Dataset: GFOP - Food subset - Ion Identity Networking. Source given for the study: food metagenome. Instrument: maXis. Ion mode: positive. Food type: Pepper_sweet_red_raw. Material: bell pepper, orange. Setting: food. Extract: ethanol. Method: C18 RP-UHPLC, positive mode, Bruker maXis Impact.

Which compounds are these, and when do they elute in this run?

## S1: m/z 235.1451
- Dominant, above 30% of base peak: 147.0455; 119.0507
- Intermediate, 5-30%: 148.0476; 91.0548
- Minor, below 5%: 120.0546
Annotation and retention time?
Level 2: Coumaroyl putrescin | C13H18N2O2 | [M+H]+ | NCCCCNC(=O)C=Cc1ccc(O)cc1. Retention 0.76 min.
Peaks:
147.0455 = C9H7O2+ coumaroyl acylium
119.0507 = C8H7O+ (*C=Cc1ccc(O)cc1)
91.0548 = C7H7+ benzyl/tropylium

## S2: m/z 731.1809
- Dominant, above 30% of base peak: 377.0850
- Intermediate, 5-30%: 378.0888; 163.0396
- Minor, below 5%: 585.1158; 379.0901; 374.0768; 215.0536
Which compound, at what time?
Composition C32H36NaO18+; not identified further. Likely class: Organooxygen compounds. (p = 1.00). Retention 2.15 min.
Peaks:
163.0396 = C9H7O3+

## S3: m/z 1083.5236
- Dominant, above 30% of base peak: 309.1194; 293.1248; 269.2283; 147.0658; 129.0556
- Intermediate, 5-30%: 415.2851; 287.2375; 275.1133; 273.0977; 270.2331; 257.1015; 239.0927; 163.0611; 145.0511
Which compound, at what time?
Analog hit: Capsianoside ii | C=CC(C)(CCC=C(C)CCC=C(C)CCC=C(C)COC1OC(C)C(O)C(OC2OC(COC3OC(C)C(O)C(O)C3O)C(O)C(O)C2O)C1O)OC1OC(CO)C(O)C(O)C1OC1OC(CO)C(O)C(O)C1O | [M+H]+ | delta -2.0157 | -H2. 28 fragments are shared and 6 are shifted. So [M+H]+ of C50H82O25. Treat the relationship as a lead only. Retention 4.61 min.
Peaks:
415.2851 = C26H39O4+
309.1194 = C12H21O9+
293.1248 = C12H21O8+
275.1133 = C12H19O7+
273.0977 = C12H17O7+
269.2283 = C20H29+
239.0927 = C12H15O5+
163.0611 = C6H11O5+
147.0658 = C6H11O4+
145.0511 = C6H9O4+
129.0556 = C6H9O3+

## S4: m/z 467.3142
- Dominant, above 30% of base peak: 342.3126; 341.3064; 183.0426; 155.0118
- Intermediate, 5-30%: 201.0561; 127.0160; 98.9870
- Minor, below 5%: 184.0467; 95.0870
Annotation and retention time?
C23H48O7P+; most likely C23H47O7P as [M+H]+. No structure assigned. Likely class: Glycerophospholipids. (p = 0.93). Retention 8.83 min.
Ranked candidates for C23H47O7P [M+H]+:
CCCCCCCCCCCCCCCCCC(=O)OCC(O)COP(=O)(O)OCC (in silico), p=20%
other, p=80%
Peaks:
341.3064 = C21H41O3+ loss of C2H7O4P
183.0426 = C5H12O5P+
155.0118 = C3H8O5P+
127.0160 = C2H8O4P+
95.0870 = C7H11+

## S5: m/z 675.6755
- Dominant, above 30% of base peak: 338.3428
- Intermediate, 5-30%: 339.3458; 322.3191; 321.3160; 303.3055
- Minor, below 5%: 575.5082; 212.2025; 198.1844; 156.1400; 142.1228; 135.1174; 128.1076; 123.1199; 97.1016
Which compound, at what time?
Composition C44H87N2O2+; not identified further. Likely class: Fatty Acyls. (p = 0.99). Retention 9.76 min.
Peaks:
338.3428 = C22H44NO+
321.3160 = C22H41O+
303.3055 = C22H39+
156.1400 = C9H18NO+
135.1174 = C10H15+
128.1076 = C7H14NO+

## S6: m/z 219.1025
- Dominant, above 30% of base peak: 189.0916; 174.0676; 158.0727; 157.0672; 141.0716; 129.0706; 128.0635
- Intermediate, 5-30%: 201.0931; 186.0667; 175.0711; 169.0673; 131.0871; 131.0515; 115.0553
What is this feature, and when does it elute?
Composition C13H15O3+; not identified further. (p = 1.00). Retention 3.94 min.
Peaks:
201.0931 = C13H13O2+ loss of H2O
189.0916 = C12H13O2+ loss of CH2O
174.0676 = C11H10O2+•
158.0727 = C11H10O+•
141.0716 = C11H9+ loss of C2H6O3
131.0871 = C10H11+ loss of C3H4O3
129.0706 = C10H9+ loss of C3H6O3
128.0635 = C10H8+•
115.0553 = C9H7+ loss of C4H8O3

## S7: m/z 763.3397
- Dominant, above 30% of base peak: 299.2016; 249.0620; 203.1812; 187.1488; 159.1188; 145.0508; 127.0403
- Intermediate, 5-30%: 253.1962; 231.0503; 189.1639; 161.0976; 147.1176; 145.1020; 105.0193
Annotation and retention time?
Composition C35H55O18+; not identified further. (p = 0.91). Retention 4.54 min.
Peaks:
299.2016 = C20H27O2+
253.1962 = C19H25+
249.0620 = C9H13O8+
231.0503 = C9H11O7+
203.1812 = C15H23+
189.1639 = C14H21+
187.1488 = C14H19+
161.0976 = C11H13O+
159.1188 = C12H15+
147.1176 = C11H15+
145.1020 = C11H13+
145.0508 = C6H9O4+
127.0403 = C6H7O3+
105.0193 = C3H5O4+

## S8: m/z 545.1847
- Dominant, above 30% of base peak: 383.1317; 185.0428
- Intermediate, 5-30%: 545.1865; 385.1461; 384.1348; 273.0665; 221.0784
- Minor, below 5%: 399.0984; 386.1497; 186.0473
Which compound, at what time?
C22H34NaO14+; most likely C22H34O14 as [M+Na]+. No structure assigned. (p = 0.97). Retention 3.32 min.
Peaks:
545.1865 = C22H34NaO14+ precursor
383.1317 = C16H24NaO9+ loss of C6H10O5
185.0428 = C6H10NaO5+

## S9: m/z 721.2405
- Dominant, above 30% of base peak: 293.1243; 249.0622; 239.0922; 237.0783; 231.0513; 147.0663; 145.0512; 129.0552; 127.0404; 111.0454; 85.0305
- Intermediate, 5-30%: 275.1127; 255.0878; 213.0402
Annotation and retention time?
C27H45O22+; most likely C27H44O22 as [M+H]+. No structure assigned. Likely class: Organooxygen compounds. (p = 0.92). Retention 5.17 min.
Peaks:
293.1243 = C12H21O8+
275.1127 = C12H19O7+
255.0878 = C12H15O6+
249.0622 = C9H13O8+
239.0922 = C12H15O5+
237.0783 = C12H13O5+
231.0513 = C9H11O7+
213.0402 = C9H9O6+
147.0663 = C6H11O4+
145.0512 = C6H9O4+
129.0552 = C6H9O3+
127.0404 = C6H7O3+
111.0454 = C6H7O2+

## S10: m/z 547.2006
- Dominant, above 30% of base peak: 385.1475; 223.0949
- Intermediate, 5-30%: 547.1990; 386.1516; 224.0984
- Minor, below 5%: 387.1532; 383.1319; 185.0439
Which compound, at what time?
C22H36NaO14+; most likely C22H36O14 as [M+Na]+. No structure assigned. (p = 0.98). Retention 3.39 min.
Peaks:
547.1990 = C22H36NaO14+ precursor
385.1475 = C16H26NaO9+ loss of C6H10O5
223.0949 = C10H16NaO4+

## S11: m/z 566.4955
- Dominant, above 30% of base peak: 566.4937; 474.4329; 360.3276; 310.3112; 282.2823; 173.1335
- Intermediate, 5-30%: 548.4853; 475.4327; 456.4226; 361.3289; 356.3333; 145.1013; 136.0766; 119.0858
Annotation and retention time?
C38H64NO2+ fits the precursor and fragments; [M+H]+ of C38H63NO2. Structure not assigned. Retention 10.50 min.
Peaks:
566.4937 = C38H64NO2+ precursor
548.4853 = C38H62NO+ loss of H2O
475.4327 = C35H55+ loss of C3H9NO2
474.4329 = C31H56NO2+ loss of C7H8
456.4226 = C31H54NO+ loss of C7H10O
360.3276 = C24H42NO+
356.3333 = C25H42N+
310.3112 = C20H40NO+
282.2823 = C18H36NO+
173.1335 = C13H17+
145.1013 = C11H13+
136.0766 = C8H10NO+
119.0858 = C9H11+

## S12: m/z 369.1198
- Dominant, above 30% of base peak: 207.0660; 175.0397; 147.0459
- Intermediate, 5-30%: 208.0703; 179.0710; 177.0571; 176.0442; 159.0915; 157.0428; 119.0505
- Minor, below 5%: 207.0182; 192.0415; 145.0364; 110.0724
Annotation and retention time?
Composition C17H21O9+; not identified further. (p = 1.00). Retention 3.29 min.
Peaks:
207.0660 = C11H11O4+ loss of C6H10O5
179.0710 = C10H11O3+ loss of C7H10O6
175.0397 = C10H7O3+ loss of C7H14O6
147.0459 = C9H7O2+
119.0505 = C8H7O+

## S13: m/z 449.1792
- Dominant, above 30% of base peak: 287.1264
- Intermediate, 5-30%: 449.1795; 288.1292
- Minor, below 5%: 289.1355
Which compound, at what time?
C21H30NaO9+; most likely C21H30O9 as [M+Na]+. No structure assigned. (p = 0.93). Retention 3.83 min.
Peaks:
449.1795 = C21H30NaO9+ precursor
287.1264 = C15H20NaO4+ loss of C6H10O5

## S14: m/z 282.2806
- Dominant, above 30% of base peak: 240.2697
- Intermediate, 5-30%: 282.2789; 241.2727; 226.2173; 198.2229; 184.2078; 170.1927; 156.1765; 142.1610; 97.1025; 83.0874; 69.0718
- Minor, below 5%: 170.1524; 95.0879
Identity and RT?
Composition C18H36NO+; not identified further. (p = 1.00). Retention 8.47 min.
Ranked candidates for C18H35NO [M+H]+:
CCCCCCC=CCCCCCCCCNC(C)=O (in silico), p=16%
other, p=84%
Peaks:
282.2789 = C18H36NO+ precursor
240.2697 = C16H34N+ loss of C2H2O
226.2173 = C14H28NO+ loss of C4H8
198.2229 = C13H28N+ loss of C5H8O
184.2078 = C12H26N+ loss of C6H10O
156.1765 = C10H22N+ loss of C8H14O
142.1610 = C9H20N+ loss of C9H16O
97.1025 = C7H13+ loss of C11H23NO

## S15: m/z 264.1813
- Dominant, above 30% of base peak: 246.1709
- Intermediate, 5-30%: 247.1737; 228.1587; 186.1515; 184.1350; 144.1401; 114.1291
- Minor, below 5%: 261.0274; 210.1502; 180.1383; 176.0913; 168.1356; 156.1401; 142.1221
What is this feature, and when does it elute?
C12H26NO5+; most likely C12H25NO5 as [M+H]+. No structure assigned. Likely class: Organooxygen compounds. (p = 0.97). Retention 1.00 min.
Ranked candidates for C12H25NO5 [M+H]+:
CCCCCCNC(C=O)C(O)C(O)C(O)CO, p=21%
1-hexyl-6-(hydroxymethyl)piperidine-2,3,4,5-tetrol, CCCCCCN1C(O)C(O)C(O)C(O)C1CO, p=4%
other, p=75%
Peaks:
246.1709 = C12H24NO4+ loss of H2O
184.1350 = C10H18NO2+ loss of C2H8O3
156.1401 = C9H18NO+ loss of C3H8O4
144.1401 = C8H18NO+ loss of C4H8O4
114.1291 = C7H16N+ loss of C5H10O5

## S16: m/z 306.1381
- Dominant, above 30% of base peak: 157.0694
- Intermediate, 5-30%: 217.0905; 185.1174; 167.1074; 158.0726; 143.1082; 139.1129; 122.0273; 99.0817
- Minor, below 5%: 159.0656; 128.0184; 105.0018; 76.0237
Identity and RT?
Composition C13H24NO5S+; not identified further. Likely class: Carboxylic acids and derivatives. (p = 0.93). Retention 3.94 min.
Peaks:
217.0905 = C10H17O3S+ loss of C3H7NO2
185.1174 = C10H17O3+ loss of C3H7NO2S
167.1074 = C10H15O2+ loss of C3H9NO3S
159.0656 = C7H11O4+ loss of C6H13NOS
157.0694 = C8H13OS+ loss of C5H11NO4
143.1082 = C8H15O2+ loss of C5H9NO3S
139.1129 = C9H15O+ loss of C4H9NO4S
122.0273 = C3H8NO2S+ loss of C10H16O3
99.0817 = C6H11O+

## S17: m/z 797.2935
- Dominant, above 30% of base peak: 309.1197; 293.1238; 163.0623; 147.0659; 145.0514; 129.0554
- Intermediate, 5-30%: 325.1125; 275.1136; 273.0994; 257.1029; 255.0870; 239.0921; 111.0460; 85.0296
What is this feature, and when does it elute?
Composition C30H53O24+; not identified further. Likely class: Organooxygen compounds. (p = 0.91). Retention 4.90 min.
Peaks:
309.1197 = C12H21O9+
293.1238 = C12H21O8+
275.1136 = C12H19O7+
273.0994 = C12H17O7+
257.1029 = C12H17O6+
255.0870 = C12H15O6+
239.0921 = C12H15O5+
163.0623 = C6H11O5+
147.0659 = C6H11O4+
145.0514 = C6H9O4+
129.0554 = C6H9O3+
85.0296 = C4H5O2+

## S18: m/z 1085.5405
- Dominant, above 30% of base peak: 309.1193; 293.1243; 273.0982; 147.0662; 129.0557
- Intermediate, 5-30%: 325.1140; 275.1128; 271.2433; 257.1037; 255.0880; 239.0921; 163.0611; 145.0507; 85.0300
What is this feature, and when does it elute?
Level 2: Capsianoside ii | C50H84O25 | [M+H]+ | C=CC(C)(CCC=C(C)CCC=C(C)CCC=C(C)COC1OC(C)C(O)C(OC2OC(COC3OC(C)C(O)C(O)C3O)C(O)C(O)C2O)C1O)OC1OC(CO)C(O)C(O)C1OC1OC(CO)C(O)C(O)C1O No standard was run, so an isomer is possible. Compound class: Lipids and lipid-like molecules / Prenol lipids. Retention 5.12 min.
Peaks:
325.1140 = C12H21O10+
309.1193 = C12H21O9+
293.1243 = C12H21O8+
275.1128 = C12H19O7+
273.0982 = C12H17O7+
271.2433 = C20H31+
257.1037 = C12H17O6+
255.0880 = C12H15O6+
239.0921 = C12H15O5+
163.0611 = C6H11O5+
147.0662 = C6H11O4+
145.0507 = C6H9O4+
129.0557 = C6H9O3+
85.0300 = C4H5O2+

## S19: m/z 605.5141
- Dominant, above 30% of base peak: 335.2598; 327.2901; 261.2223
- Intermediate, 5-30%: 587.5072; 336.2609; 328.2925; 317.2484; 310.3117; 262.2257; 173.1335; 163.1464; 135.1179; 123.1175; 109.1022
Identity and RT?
C38H69O5+; most likely C38H68O5 as [M+H]+. No structure assigned. Likely class: Glycerolipids. (p = 0.97). Retention 11.06 min.
Peaks:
587.5072 = C38H67O4+ loss of H2O
335.2598 = C21H35O3+
327.2901 = C20H39O3+
317.2484 = C21H33O2+
261.2223 = C18H29O+
173.1335 = C13H17+
135.1179 = C10H15+
123.1175 = C9H15+
109.1022 = C8H13+

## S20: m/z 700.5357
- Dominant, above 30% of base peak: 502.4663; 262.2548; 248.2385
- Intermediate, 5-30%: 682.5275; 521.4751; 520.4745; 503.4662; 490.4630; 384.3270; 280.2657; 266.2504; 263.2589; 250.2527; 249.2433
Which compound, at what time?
Lipid HexCer 33:2;O3 (C39H73NO9, [M+H]+); chains and positions are not fixed. (p = 0.95). Retention 9.73 min.
Peaks:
682.5275 = C39H72NO8+ loss of H2O
520.4745 = C33H62NO3+ loss of C6H12O6
503.4662 = C37H59+ loss of C2H15NO9
502.4663 = C33H60NO2+ loss of C6H14O7
490.4630 = C32H60NO2+
384.3270 = C26H42NO+
280.2657 = C18H34NO+
266.2504 = C17H32NO+
262.2548 = C18H32N+
248.2385 = C17H30N+

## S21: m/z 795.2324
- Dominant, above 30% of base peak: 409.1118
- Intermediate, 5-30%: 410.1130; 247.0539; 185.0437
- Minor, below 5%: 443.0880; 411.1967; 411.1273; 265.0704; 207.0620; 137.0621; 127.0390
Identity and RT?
Composition C34H44NaO20+; not identified further. (p = 0.97). Retention 3.16 min.
Peaks:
185.0437 = C6H10NaO5+

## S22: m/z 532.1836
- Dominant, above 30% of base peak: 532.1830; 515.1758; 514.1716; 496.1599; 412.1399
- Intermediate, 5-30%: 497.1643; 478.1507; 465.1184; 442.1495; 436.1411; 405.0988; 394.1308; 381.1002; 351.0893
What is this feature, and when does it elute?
C26H30NO11+; most likely C26H29NO11 as [M+H]+. No structure assigned. (p = 0.96). Retention 3.73 min.
Peaks:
532.1830 = C26H30NO11+ precursor
514.1716 = C26H28NO10+ loss of H2O
465.1184 = C25H21O9+ loss of CH9NO2
442.1495 = C20H26O11+•
436.1411 = C24H22NO7+ loss of C2H8O4
412.1399 = C22H22NO7+ loss of C4H8O4
405.0988 = C23H17O7+ loss of C3H13NO4
394.1308 = C22H20NO6+ loss of C4H10O5
381.1002 = C21H17O7+ loss of C5H13NO4
351.0893 = C20H15O6+ loss of C6H15NO5

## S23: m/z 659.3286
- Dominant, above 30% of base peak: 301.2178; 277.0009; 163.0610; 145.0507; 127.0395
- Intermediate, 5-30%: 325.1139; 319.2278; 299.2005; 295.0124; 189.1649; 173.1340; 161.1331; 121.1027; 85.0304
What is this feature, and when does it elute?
C32H51O14+; most likely C32H50O14 as [M+H]+. No structure assigned. (p = 0.93). Retention 4.72 min.
Ranked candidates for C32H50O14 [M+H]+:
C=C1CC23CCC4C(C)(C(=O)O)CCCC4(C)C2CCC1(OOC1OC(CO)C(O)C(O)C1OC1OC(CO)C(O)C(O)C1O)C3, p=45%
CC1=CC23CCC4C(C)(C(=O)OC5OC(CO)C(O)C(OO)C5OC5OC(CO)C(O)C(O)C5O)CCCC4(C)C2CCC1(O)C3, p=5%
other, p=50%
Peaks:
325.1139 = C12H21O10+
319.2278 = C20H31O3+
301.2178 = C20H29O2+
295.0124 = C12H7O9+
189.1649 = C14H21+
173.1340 = C13H17+
163.0610 = C6H11O5+
161.1331 = C12H17+
145.0507 = C6H9O4+
127.0395 = C6H7O3+
121.1027 = C9H13+

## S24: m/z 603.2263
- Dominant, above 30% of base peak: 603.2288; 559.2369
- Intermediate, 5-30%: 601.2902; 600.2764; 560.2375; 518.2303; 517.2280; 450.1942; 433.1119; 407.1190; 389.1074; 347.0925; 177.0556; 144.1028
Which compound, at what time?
C25H40NaO15+; most likely C25H40O15 as [M+Na]+. No structure assigned. (p = 0.94). Retention 4.23 min.
Peaks:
603.2288 = C25H40NaO15+ precursor
559.2369 = C24H40NaO13+ loss of CO2
517.2280 = C22H38NaO12+ loss of C3H2O3
450.1942 = C23H30O9+•
389.1074 = C14H22NaO11+
177.0556 = C10H9O3+

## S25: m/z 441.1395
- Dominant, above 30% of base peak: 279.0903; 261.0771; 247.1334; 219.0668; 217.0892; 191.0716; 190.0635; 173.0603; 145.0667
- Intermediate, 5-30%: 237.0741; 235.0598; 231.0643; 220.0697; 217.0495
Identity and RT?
Composition C20H25O11+; not identified further. (p = 1.00). Retention 3.82 min.
Peaks:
261.0771 = C14H13O5+ loss of C6H12O6
247.1334 = C15H19O3+ loss of C5H6O8
219.0668 = C12H11O4+
191.0716 = C11H11O3+
190.0635 = C11H10O3+•
173.0603 = C11H9O2+
145.0667 = C10H9O+

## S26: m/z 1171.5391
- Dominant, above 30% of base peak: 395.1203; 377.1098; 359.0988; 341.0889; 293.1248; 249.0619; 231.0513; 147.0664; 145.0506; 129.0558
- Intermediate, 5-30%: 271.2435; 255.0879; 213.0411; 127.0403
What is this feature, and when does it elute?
Composition C53H87O28+; not identified further. Likely class: Prenol lipids. (p = 0.91). Retention 5.18 min.
Peaks:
395.1203 = C15H23O12+
377.1098 = C15H21O11+
359.0988 = C15H19O10+
341.0889 = C15H17O9+
293.1248 = C12H21O8+
271.2435 = C20H31+
255.0879 = C12H15O6+
249.0619 = C9H13O8+
231.0513 = C9H11O7+
213.0411 = C9H9O6+
147.0664 = C6H11O4+
145.0506 = C6H9O4+
129.0558 = C6H9O3+
127.0403 = C6H7O3+

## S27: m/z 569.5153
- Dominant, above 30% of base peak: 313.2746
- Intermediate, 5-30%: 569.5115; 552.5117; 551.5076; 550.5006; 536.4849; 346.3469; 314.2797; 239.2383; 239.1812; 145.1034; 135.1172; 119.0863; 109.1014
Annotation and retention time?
C35H69O5+; most likely C35H68O5 as [M+H]+. No structure assigned. Likely class: Glycerolipids. (p = 1.00). Retention 11.01 min.
Peaks:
569.5115 = C35H69O5+ precursor
551.5076 = C35H67O4+ loss of H2O
313.2746 = C19H37O3+
239.2383 = C16H31O+
239.1812 = C18H23+
135.1172 = C10H15+
119.0863 = C9H11+
109.1014 = C8H13+

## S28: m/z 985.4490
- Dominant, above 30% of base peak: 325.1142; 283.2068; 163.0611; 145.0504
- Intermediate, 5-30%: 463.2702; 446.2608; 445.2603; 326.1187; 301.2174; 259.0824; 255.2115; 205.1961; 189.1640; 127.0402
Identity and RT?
C44H73O24+; most likely C44H72O24 as [M+H]+. No structure assigned. (p = 0.94). Retention 4.57 min.
Ranked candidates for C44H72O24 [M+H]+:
CC1(C(=O)OC2OC(CO)C(O)C(O)C2O)CCCC2(C)C3CCC4(OC5OC(CO)C(O)C(OC6OC(CO)C(O)C(O)C6O)C5OC5OC(CO)C(O)C(O)C5O)CC3(CCC12)CC4(C)O, p=23%
CC1(C(=O)OC2OC(CO)C(O)C(O)C2OC2OC(CO)C(O)C(O)C2O)CCCC2(C)C3CCC4(OC5OC(CO)C(O)C(O)C5OC5OC(CO)C(O)C(O)C5O)CC3(CCC12)CC4(C)O (in silico), p=3%
other, p=74%
Peaks:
463.2702 = C26H39O7+
445.2603 = C26H37O6+
325.1142 = C12H21O10+
301.2174 = C20H29O2+
283.2068 = C20H27O+
259.0824 = C11H15O7+
255.2115 = C19H27+
205.1961 = C15H25+
189.1640 = C14H21+
163.0611 = C6H11O5+
145.0504 = C6H9O4+
127.0402 = C6H7O3+

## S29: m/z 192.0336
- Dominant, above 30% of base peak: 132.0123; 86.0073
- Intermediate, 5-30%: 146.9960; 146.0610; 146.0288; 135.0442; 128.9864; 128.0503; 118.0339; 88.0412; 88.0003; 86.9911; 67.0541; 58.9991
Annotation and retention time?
C6H10NO4S+; most likely C6H9NO4S as [M+H]+. No structure assigned. Likely class: Carboxylic acids and derivatives. (p = 0.94). Retention 0.69 min.
Ranked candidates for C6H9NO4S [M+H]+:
2-(carboxymethyl)-1,3-thiazolidine-4-carboxylic acid, O=C(O)CC1NC(C(=O)O)CS1, p=30%
2-methoxycarbonyl-1,3-thiazolidine-4-carboxylic acid, COC(=O)C1NC(C(=O)O)CS1, p=26%
other, p=44%
Peaks:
146.0288 = C5H8NO2S+ loss of CH2O2
132.0123 = C4H6NO2S+ loss of C2H4O2
118.0339 = C4H8NOS+ loss of C2H2O3
86.9911 = C3H3OS+ loss of C3H7NO3
86.0073 = C3H4NS+ loss of C3H6O4
67.0541 = C5H7+ loss of CH3NO4S

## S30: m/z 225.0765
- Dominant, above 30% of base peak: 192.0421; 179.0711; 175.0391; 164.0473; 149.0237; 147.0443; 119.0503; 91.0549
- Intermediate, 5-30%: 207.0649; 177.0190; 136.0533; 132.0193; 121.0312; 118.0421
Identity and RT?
Tentative: Sinapic acid (C11H12O5, [M+H]+), COc1cc(C=CC(=O)O)cc(OC)c1O, or a close isomer. Ambiguous: 6,8-dihydroxy-7-methoxy-3-methyl-3,4-dihydroisochromen-1-one (COc1c(O)cc2c(c1O)C(=O)OC(C)C2) fits too. (Cinnamic acids and derivatives). Retention 3.15 min.
Peaks:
192.0421 = C10H8O4+•
179.0711 = C10H11O3+ loss of CH2O2
177.0190 = C9H5O4+ loss of C2H8O
175.0391 = C10H7O3+ loss of CH6O2
164.0473 = C9H8O3+•
149.0237 = C8H5O3+ loss of C3H8O2
147.0443 = C9H7O2+ loss of C2H6O3
119.0503 = C8H7O+ loss of C3H6O4
118.0421 = C8H6O+•
91.0549 = C7H7+ loss of C4H6O5
